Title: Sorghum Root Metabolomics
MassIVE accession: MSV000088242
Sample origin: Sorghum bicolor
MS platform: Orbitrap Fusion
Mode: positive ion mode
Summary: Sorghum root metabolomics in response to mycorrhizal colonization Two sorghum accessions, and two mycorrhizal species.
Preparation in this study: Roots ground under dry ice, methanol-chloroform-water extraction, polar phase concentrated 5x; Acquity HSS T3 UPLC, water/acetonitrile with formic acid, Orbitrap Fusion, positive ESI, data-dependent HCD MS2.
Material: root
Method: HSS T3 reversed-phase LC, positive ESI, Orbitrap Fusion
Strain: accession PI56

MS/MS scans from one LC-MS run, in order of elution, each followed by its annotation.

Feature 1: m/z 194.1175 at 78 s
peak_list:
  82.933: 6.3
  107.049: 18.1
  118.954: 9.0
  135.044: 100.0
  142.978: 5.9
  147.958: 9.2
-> The ion is C11H16NO2+.
Assigned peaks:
  m/z 107.049 C7H7O+ (loss of C4H9NO)
  m/z 135.044 C8H7O2+ (loss of C3H9N)

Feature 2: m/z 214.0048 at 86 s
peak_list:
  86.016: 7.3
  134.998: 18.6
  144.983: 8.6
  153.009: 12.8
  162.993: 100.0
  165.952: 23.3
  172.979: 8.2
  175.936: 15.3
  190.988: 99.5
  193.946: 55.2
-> No annotation.

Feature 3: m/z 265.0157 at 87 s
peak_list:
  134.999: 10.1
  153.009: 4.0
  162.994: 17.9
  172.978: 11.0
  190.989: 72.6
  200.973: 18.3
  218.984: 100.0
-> Not annotated.

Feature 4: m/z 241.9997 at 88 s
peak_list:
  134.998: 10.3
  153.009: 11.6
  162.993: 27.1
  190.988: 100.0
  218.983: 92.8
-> Unknown.

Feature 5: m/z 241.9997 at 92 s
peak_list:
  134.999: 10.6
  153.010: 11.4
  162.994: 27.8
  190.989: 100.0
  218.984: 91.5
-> Not annotated.

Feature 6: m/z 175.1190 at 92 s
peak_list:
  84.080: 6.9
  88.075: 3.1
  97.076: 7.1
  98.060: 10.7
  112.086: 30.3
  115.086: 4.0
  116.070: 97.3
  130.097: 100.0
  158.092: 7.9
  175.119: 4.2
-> [M+H]+ of C6H14N4O2: Arginine, NC(N)=NCCCC(N)C(=O)O.
Assigned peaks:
  m/z 84.080 C5H10N+ (loss of CH5N3O2)
  m/z 97.076 C5H9N2+ (loss of CH6N2O2)
  m/z 98.060 C5H8NO+ (loss of CH7N3O)
  m/z 112.086 C5H10N3+ (loss of CH5NO2)
  m/z 115.086 C5H11N2O+ (loss of CH4N2O)
  m/z 116.070 C5H10NO2+ from *CCCC(N)C(=O)O
  m/z 130.097 C5H12N3O+ (loss of CH3NO)
  m/z 158.092 C6H12N3O2+ (loss of NH3)
  m/z 175.119 precursor
Chance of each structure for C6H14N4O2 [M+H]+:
  Arginine, NC(N)=NCCCC(N)C(=O)O, p=0.91
  something else, p=0.09

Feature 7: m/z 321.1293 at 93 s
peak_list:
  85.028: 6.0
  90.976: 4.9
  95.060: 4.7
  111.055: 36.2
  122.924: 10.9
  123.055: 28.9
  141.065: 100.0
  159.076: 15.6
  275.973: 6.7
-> C12H21N2O8+; most likely C12H20N2O8 as [M+H]+. No structure assigned.
Assigned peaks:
  m/z 85.028 C4H5O2+
  m/z 95.060 C5H7N2+
  m/z 111.055 C5H7N2O+
  m/z 123.055 C6H7N2O+
  m/z 141.065 C6H9N2O2+
  m/z 159.076 C6H11N2O3+

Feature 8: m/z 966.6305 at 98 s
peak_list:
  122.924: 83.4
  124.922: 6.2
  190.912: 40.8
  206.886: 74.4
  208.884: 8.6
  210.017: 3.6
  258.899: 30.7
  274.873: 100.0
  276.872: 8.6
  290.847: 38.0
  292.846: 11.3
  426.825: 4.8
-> No annotation.

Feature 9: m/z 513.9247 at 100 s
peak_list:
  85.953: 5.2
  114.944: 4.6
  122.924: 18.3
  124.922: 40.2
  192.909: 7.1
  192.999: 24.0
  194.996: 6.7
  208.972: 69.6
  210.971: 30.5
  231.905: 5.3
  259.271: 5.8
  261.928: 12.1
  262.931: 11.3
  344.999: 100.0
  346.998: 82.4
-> Not annotated.

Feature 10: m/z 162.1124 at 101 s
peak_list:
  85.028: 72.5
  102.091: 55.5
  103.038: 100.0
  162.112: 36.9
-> The ion is C7H16NO3+.
Assigned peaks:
  m/z 85.028 C4H5O2+ (loss of C3H11NO)
  m/z 102.091 C5H12NO+ (loss of C2H4O2)
  m/z 103.038 C4H7O3+ (loss of C3H9N)
  m/z 162.112 precursor

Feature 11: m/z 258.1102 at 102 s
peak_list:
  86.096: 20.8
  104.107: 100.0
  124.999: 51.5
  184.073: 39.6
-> [M+H]+, C8H20NO6P, C[N+](C)(C)CCOP(=O)([O-])OCC(O)CO, Glycero-3-phosphocholine [level 2] A positional isomer or stereoisomer could give the same spectrum.
Assigned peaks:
  m/z 86.096 C5H12N+
  m/z 104.107 C5H14NO+
  m/z 124.999 C2H6O4P+
  m/z 184.073 C5H15NO4P+ (loss of C3H6O2)

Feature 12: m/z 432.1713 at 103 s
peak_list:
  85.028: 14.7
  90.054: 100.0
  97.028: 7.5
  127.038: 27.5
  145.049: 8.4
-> Best ion formula, uncertain: C15H30NO13+. Another ion of the same compound would help confirm this.
Assigned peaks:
  m/z 85.028 C4H5O2+
  m/z 90.054 C3H8NO2+
  m/z 97.028 C5H5O2+
  m/z 127.038 C6H7O3+
  m/z 145.049 C6H9O4+

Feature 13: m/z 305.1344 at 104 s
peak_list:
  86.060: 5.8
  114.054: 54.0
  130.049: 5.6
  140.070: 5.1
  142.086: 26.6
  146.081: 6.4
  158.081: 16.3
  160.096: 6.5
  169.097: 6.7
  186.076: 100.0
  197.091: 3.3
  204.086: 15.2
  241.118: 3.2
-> [M+H]+ of Deoxymugineic acid (DMA) (C12H20N2O7); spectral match. O=C(O)C(O)CCNC(CCN1CCC1C(=O)O)C(=O)O.
Assigned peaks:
  m/z 86.060 C4H8NO+
  m/z 114.054 C5H8NO2+ from *CN1CCC1C(=O)O
  m/z 130.049 C5H8NO3+
  m/z 140.070 C7H10NO2+
  m/z 142.086 C7H12NO2+
  m/z 146.081 C6H12NO3+
  m/z 158.081 C7H12NO3+
  m/z 160.096 C7H14NO3+
  m/z 169.097 C8H13N2O2+
  m/z 186.076 C8H12NO4+ from *C(CCN1CCC1C(=O)O)C(=O)O
  m/z 197.091 C9H13N2O3+
  m/z 204.086 C8H14NO5+ from *CCC(NCCC(O)C(=O)O)C(=O)O
  m/z 241.118 C11H17N2O4+ (loss of CH2O2 + H2O)

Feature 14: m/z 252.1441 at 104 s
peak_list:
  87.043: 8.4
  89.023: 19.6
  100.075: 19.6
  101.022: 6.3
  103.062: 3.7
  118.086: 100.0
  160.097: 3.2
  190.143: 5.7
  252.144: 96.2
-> Best ion formula, uncertain: C10H22NO6+.
Assigned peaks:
  m/z 87.043 C4H7O2+
  m/z 89.023 C3H5O3+
  m/z 100.075 C5H10NO+
  m/z 101.022 C4H5O3+
  m/z 118.086 C5H12NO2+
  m/z 190.143 C9H20NO3+ (loss of CH2O3)
  m/z 252.144 precursor

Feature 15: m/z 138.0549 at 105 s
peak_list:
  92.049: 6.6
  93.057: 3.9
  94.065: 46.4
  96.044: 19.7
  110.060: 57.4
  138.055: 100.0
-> The ion is C7H8NO2+. Likely class: Pyridines and derivatives.
Assigned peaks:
  m/z 92.049 C6H6N+ (loss of CH2O2)
  m/z 94.065 C6H8N+ (loss of CO2)
  m/z 96.044 C5H6NO+ (loss of C2H2O)
  m/z 110.060 C6H8NO+ (loss of CO)
  m/z 138.055 precursor

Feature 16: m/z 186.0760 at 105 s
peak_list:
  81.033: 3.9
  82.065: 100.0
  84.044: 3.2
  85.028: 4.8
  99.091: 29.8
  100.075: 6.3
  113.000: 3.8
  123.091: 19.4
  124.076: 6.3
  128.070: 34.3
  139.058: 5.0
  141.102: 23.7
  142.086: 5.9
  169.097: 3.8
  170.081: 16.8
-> The ion is C8H12NO4+.
Assigned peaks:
  m/z 82.065 C5H8N+
  m/z 85.028 C4H5O2+
  m/z 100.075 C5H10NO+ (loss of C3H2O3)
  m/z 124.076 C7H10NO+ (loss of CH2O3)
  m/z 128.070 C6H10NO2+ (loss of C2H2O2)
  m/z 142.086 C7H12NO2+ (loss of CO2)

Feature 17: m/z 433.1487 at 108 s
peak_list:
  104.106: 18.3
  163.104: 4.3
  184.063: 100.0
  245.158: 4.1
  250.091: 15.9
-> No annotation.

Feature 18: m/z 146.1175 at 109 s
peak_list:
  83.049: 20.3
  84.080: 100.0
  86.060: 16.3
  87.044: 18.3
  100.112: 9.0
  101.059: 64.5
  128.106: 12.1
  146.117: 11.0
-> The ion is C7H16NO2+. Likely class: Fatty Acyls.
Assigned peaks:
  m/z 83.049 C5H7O+ (loss of C2H9NO)
  m/z 84.080 C5H10N+ (loss of C2H6O2)
  m/z 86.060 C4H8NO+ (loss of C3H8O)
  m/z 87.044 C4H7O2+ (loss of C3H9N)
  m/z 100.112 C6H14N+ (loss of CH2O2)
  m/z 101.059 C5H9O2+ (loss of C2H7N)
  m/z 128.106 C7H14NO+ (loss of H2O)
  m/z 146.117 precursor

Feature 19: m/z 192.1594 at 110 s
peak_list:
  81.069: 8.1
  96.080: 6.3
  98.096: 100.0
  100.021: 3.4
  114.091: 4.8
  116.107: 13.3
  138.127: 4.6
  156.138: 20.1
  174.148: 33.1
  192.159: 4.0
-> Formula C9H21NO3, ion [M+H]+. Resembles Triisopropanolamine (CC(O)CN(CC(C)O)CC(C)O) but not peak for peak; possibly an isomer.
Assigned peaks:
  m/z 81.069 C6H9+
  m/z 96.080 C6H10N+ (loss of C3H12O3)
  m/z 98.096 C6H12N+ (loss of C3H10O3)
  m/z 114.091 C6H12NO+ (loss of C3H10O2)
  m/z 116.107 C6H14NO+ (loss of C3H8O2)
  m/z 138.127 C9H16N+ (loss of 3 H2O)
  m/z 156.138 C9H18NO+ (loss of 2 H2O)
  m/z 174.148 C9H20NO2+ (loss of H2O)
  m/z 192.159 precursor

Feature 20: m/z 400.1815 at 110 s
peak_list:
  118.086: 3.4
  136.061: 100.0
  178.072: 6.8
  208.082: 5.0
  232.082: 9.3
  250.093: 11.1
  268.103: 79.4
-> No confident match or formula.

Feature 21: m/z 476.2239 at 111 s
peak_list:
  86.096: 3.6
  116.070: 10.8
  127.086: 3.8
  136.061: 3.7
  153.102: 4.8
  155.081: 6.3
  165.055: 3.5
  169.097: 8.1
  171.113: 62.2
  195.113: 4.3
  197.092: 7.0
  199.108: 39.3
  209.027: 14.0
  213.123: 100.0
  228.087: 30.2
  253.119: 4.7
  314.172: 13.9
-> C20H34N3O10+; most likely C20H33N3O10 as [M+H]+. No structure assigned.
Assigned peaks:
  m/z 116.070 C5H10NO2+
  m/z 153.102 C8H13N2O+
  m/z 155.081 C7H11N2O2+
  m/z 169.097 C8H13N2O2+
  m/z 171.113 C8H15N2O2+
  m/z 195.113 C10H15N2O2+
  m/z 197.092 C9H13N2O3+
  m/z 199.108 C9H15N2O3+
  m/z 213.123 C10H17N2O3+
  m/z 228.087 C10H14NO5+
  m/z 314.172 C16H26O6+•
Chance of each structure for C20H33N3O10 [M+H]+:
  CC(OC1OC(CO)C(O)C(O)C1O)C(N)C(=O)N1CCCC1C(=O)N1CCCC1C(=O)O (in silico), p=0.16
  something else, p=0.84

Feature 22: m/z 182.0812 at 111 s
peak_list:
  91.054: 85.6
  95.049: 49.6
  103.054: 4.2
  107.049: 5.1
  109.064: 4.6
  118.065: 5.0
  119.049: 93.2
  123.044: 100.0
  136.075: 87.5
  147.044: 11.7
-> Neutral formula C9H11NO3 ([M+H]+); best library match Tyrosine, SMILES c1cc(CC(N)C(=O)O)ccc1O. A positional isomer or stereoisomer could give the same spectrum.
Assigned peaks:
  m/z 91.054 C7H7+ benzyl/tropylium
  m/z 95.049 C6H7O+ from *c1ccc(O)cc1
  m/z 103.054 C8H7+ (loss of CH5NO3)
  m/z 118.065 C8H8N+ (loss of CH2O2 + H2O)
  m/z 119.049 C8H7O+ (loss of CH5NO2)
  m/z 123.044 C7H7O2+ (loss of C2H5NO)
  m/z 136.075 C8H10NO+ tyrosine immonium
  m/z 147.044 C9H7O2+ (loss of H2O + NH3)
